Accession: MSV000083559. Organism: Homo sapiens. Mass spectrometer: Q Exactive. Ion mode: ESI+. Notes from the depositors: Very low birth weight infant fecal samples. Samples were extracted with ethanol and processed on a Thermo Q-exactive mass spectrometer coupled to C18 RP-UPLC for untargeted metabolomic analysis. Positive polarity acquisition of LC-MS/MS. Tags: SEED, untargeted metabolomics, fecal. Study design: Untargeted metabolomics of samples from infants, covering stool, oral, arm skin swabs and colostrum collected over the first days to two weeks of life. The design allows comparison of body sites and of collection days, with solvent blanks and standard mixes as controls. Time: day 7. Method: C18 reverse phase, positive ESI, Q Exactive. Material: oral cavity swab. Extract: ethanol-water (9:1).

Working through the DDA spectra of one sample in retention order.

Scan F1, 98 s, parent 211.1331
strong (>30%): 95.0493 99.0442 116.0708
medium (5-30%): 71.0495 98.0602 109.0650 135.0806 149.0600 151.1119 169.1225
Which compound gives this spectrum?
Composition C12H19O3+; not identified further. Confidence 1.00.
Peak assignments: 71.0495: C4H7O+ | 95.0493: C6H7O+ | 99.0442: C5H7O2+ | 109.0650: C7H9O+ | 135.0806: C9H11O+ loss of C3H8O2 | 149.0600: C9H9O2+ loss of C3H10O | 151.1119: C10H15O+ loss of C2H4O2 | 169.1225: C10H17O2+ loss of C2H2O

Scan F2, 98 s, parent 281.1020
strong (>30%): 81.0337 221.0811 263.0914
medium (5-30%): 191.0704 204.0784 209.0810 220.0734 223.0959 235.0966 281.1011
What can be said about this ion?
Composition C14H17O6+; not identified further. Confidence 0.99.
Peak assignments: 81.0337: C5H5O+ | 191.0704: C11H11O3+ loss of C3H6O3 | 204.0784: C12H12O3+• | 209.0810: C11H13O4+ loss of C3H4O2 | 220.0734: C12H12O4+• | 221.0811: C12H13O4+ loss of C2H4O2 | 223.0959: C12H15O4+ loss of C2H2O2 | 235.0966: C13H15O4+ loss of CH2O2 | 263.0914: C14H15O5+ loss of H2O | 281.1011: C14H17O6+ (precursor)

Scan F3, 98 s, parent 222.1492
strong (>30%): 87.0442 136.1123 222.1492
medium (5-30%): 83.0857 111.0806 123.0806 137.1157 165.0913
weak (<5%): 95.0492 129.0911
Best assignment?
Composition C13H20NO2+; not identified further. Confidence 1.00.
Peak assignments: 83.0857: C6H11+ | 87.0442: C4H7O2+ | 95.0492: C6H7O+ | 111.0806: C7H11O+ | 129.0911: C7H13O2+ loss of C6H7N | 136.1123: C9H14N+ loss of C4H6O2 | 165.0913: C10H13O2+ loss of C3H7N | 222.1492: C13H20NO2+ (precursor)

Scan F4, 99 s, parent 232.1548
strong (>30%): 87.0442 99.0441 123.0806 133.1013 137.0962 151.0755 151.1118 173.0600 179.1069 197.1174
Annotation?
Composition C11H22NO4+; not identified further. Confidence 1.00.
Peak assignments: 87.0442: C4H7O2+ | 99.0441: C5H7O2+ | 133.1013: C10H13+ loss of CH9NO4 | 137.0962: C9H13O+ loss of C2H9NO3 | 151.0755: C9H11O2+ loss of C2H11NO2 | 151.1118: C10H15O+ loss of CH7NO3 | 179.1069: C11H15O2+ loss of 2 H2O + NH3 | 197.1174: C11H17O3+ loss of H2O + NH3

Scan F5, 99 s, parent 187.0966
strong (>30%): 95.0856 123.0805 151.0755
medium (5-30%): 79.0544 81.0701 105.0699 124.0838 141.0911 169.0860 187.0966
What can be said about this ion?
Composition C9H15O4+; not identified further. Confidence 1.00.
Peak assignments: 79.0544: C6H7+ | 81.0701: C6H9+ | 95.0856: C7H11+ loss of C2H4O4 | 105.0699: C8H9+ loss of CH6O4 | 141.0911: C8H13O2+ loss of CH2O2 | 151.0755: C9H11O2+ loss of 2 H2O | 169.0860: C9H13O3+ loss of H2O | 187.0966: C9H15O4+ (precursor)

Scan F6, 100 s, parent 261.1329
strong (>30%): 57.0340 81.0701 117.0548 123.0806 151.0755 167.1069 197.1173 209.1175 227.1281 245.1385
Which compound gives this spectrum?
Ion formula probably C12H21O6+. Confidence 0.65.
Peak assignments: 57.0340: C3H5O+ | 81.0701: C6H9+ | 117.0548: C5H9O3+ | 151.0755: C9H11O2+ | 167.1069: C10H15O2+ loss of C2H6O4 | 197.1173: C11H17O3+ loss of CH2O2 + H2O

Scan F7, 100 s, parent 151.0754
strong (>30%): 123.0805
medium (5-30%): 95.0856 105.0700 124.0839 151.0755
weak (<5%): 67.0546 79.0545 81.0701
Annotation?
Composition C9H11O2+; not identified further. Confidence 1.00.
Peak assignments: 79.0545: C6H7+ loss of C3H4O2 | 95.0856: C7H11+ loss of C2O2 | 105.0700: C8H9+ loss of CH2O2 | 151.0755: C9H11O2+ (precursor)

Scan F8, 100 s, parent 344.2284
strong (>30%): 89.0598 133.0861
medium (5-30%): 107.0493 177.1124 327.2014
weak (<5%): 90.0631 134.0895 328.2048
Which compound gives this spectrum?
heptaethylene glycol, OCCOCCOCCOCCOCCOCCOCCO; C14H30O8, [M+NH4]+. No standard was run. Likely class: Organooxygen compounds. Confidence 0.96.
Peak assignments: 89.0598: C4H9O2+ (*CCOCCO) | 107.0493: C7H7O+ | 133.0861: C6H13O3+ (*CCOCCOCCO) | 177.1124: C8H17O4+ (*CCOCCOCCOCCO) | 327.2014: C14H31O8+ loss of NH3
Ranked candidates for C14H30O8 [M+NH4]+: heptaethylene glycol, OCCOCCOCCOCCOCCOCCOCCO 0.96 | other 0.04

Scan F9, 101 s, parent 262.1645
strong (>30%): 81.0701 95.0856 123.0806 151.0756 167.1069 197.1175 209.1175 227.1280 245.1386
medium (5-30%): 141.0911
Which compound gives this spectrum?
C12H24NO5+; most likely C12H20O5 as [M+NH4]+. No structure assigned. Confidence 0.96.
Peak assignments: 81.0701: C6H9+ | 95.0856: C7H11+ | 141.0911: C8H13O2+ | 151.0756: C9H11O2+ | 167.1069: C10H15O2+ loss of C2H9NO3 | 197.1175: C11H17O3+ loss of CH7NO2 | 209.1175: C12H17O3+ loss of 2 H2O + NH3 | 227.1280: C12H19O4+ loss of H2O + NH3 | 245.1386: C12H21O5+ loss of NH3

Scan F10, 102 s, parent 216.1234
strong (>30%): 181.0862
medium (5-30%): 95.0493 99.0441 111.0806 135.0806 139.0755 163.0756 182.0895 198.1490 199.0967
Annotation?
C10H18NO4+; most likely C10H14O4 as [M+NH4]+. No structure assigned. Confidence 0.98.
Peak assignments: 95.0493: C6H7O+ | 99.0441: C5H7O2+ | 111.0806: C7H11O+ | 135.0806: C9H11O+ loss of CH7NO3 | 139.0755: C8H11O2+ loss of C2H7NO2 | 163.0756: C10H11O2+ loss of 2 H2O + NH3 | 181.0862: C10H13O3+ loss of H2O + NH3 | 199.0967: C10H15O4+ loss of NH3
Ranked candidates for C10H14O4 [M+NH4]+: 1-(2-methyl-5-oxooxolan-2-yl)pentane-1,4-dione, CC(=O)CCC(=O)C1(C)CCC(=O)O1 0.15 | 5-methyl-5-[(5-oxooxolan-2-yl)methyl]oxolan-2-one, CC1(CC2CCC(=O)O2)CCC(=O)O1 0.03 | other 0.82

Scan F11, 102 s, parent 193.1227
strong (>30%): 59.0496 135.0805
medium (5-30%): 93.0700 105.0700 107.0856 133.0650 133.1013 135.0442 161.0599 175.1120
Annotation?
Composition C12H17O2+; not identified further. Confidence 1.00.
Peak assignments: 59.0496: C3H7O+ | 93.0700: C7H9+ | 105.0700: C8H9+ loss of C4H8O2 | 107.0856: C8H11+ loss of C4H6O2 | 133.0650: C9H9O+ loss of C3H8O | 133.1013: C10H13+ loss of C2H4O2 | 135.0442: C8H7O2+ loss of C4H10 | 135.0805: C9H11O+ loss of C3H6O | 175.1120: C12H15O+ loss of H2O

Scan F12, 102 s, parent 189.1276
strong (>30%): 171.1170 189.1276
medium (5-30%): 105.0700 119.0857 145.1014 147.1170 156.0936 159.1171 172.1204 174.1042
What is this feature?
Composition C13H17O+; not identified further. Confidence 1.00.
Peak assignments: 105.0700: C8H9+ loss of C5H8O | 119.0857: C9H11+ loss of C4H6O | 145.1014: C11H13+ loss of C2H4O | 147.1170: C11H15+ loss of C2H2O | 156.0936: C12H12+• | 159.1171: C12H15+ loss of CH2O | 171.1170: C13H15+ loss of H2O | 189.1276: C13H17O+ (precursor)

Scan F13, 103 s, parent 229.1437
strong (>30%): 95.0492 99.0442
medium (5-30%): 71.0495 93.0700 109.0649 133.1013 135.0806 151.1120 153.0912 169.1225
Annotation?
C12H21O4+; most likely C12H20O4 as [M+H]+. No structure assigned. Confidence 0.96.
Peak assignments: 71.0495: C4H7O+ | 93.0700: C7H9+ | 95.0492: C6H7O+ | 99.0442: C5H7O2+ | 109.0649: C7H9O+ | 133.1013: C10H13+ loss of C2H8O4 | 135.0806: C9H11O+ loss of C3H10O3 | 151.1120: C10H15O+ loss of C2H6O3 | 153.0912: C9H13O2+ loss of C3H8O2 | 169.1225: C10H17O2+ loss of C2H4O2

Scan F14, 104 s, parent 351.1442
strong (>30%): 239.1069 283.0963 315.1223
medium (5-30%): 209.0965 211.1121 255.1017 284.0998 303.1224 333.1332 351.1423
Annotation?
Precursor ion composition C18H23O7+; no structure assigned.
Peak assignments: 209.0965: C15H13O+ | 211.1121: C15H15O+ | 239.1069: C16H15O2+ | 255.1017: C16H15O3+ loss of C2H8O4 | 283.0963: C17H15O4+ loss of CH8O3 | 303.1224: C17H19O5+ loss of CH4O2 | 315.1223: C18H19O5+ loss of 2 H2O | 333.1332: C18H21O6+ loss of H2O | 351.1423: C18H23O7+ (precursor)

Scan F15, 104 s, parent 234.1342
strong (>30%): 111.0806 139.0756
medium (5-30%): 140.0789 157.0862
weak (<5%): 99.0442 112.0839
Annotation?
C10H20NO5+; most likely C10H16O5 as [M+NH4]+. No structure assigned. Confidence 0.98.
Peak assignments: 111.0806: C7H11O+ | 139.0756: C8H11O2+ loss of C2H9NO3 | 157.0862: C8H13O3+ loss of C2H7NO2

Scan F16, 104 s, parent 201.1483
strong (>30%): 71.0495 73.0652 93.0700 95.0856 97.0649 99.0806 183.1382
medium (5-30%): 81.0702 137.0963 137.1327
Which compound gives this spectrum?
C11H21O3+; most likely C11H20O3 as [M+H]+. No structure assigned. Confidence 0.87.
Peak assignments: 71.0495: C4H7O+ | 73.0652: C4H9O+ | 81.0702: C6H9+ | 93.0700: C7H9+ | 95.0856: C7H11+ | 97.0649: C6H9O+ | 99.0806: C6H11O+ | 137.0963: C9H13O+ loss of C2H8O2 | 137.1327: C10H17+ loss of CH2O2 + H2O | 183.1382: C11H19O2+ loss of H2O

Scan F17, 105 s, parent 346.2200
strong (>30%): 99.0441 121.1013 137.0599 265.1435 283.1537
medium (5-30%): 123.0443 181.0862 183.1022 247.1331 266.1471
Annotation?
C17H32NO6+; most likely C17H28O6 as [M+NH4]+. No structure assigned. Confidence 0.93.
Peak assignments: 99.0441: C5H7O2+ | 121.1013: C9H13+ | 123.0443: C7H7O2+ | 137.0599: C8H9O2+ | 181.0862: C10H13O3+ | 183.1022: C10H15O3+ | 247.1331: C15H19O3+ loss of C2H13NO3 | 265.1435: C15H21O4+ loss of C2H11NO2 | 283.1537: C15H23O5+ loss of C2H9NO

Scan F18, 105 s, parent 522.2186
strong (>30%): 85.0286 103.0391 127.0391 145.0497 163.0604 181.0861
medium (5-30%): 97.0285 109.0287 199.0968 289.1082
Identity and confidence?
C22H36NO13+; most likely C22H32O13 as [M+NH4]+. No structure assigned. Confidence 0.99.
Peak assignments: 85.0286: C4H5O2+ | 97.0285: C5H5O2+ | 103.0391: C4H7O3+ | 109.0287: C6H5O2+ | 127.0391: C6H7O3+ | 145.0497: C6H9O4+ | 163.0604: C6H11O5+ | 181.0861: C10H13O3+ | 199.0968: C10H15O4+

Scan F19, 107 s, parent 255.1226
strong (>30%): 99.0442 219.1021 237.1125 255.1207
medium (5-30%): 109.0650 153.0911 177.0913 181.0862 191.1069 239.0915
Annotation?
Unassigned.

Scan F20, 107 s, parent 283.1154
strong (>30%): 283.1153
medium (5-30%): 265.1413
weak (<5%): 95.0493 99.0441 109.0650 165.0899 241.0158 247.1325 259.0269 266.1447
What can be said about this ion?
Unassigned.
